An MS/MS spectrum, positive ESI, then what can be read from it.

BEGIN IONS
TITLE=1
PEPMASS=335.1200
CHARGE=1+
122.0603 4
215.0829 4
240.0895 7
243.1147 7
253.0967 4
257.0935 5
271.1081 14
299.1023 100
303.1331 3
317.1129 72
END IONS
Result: Unassigned. tR 4.2 min.

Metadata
Source: Pseudo-nitzschia galaxiae
MS platform: Q-Exactive
Sample: extract: filtered (DOM); material: culture dissolved organic matter
Study: Pseudonitzschia Metabolomes
MassIVE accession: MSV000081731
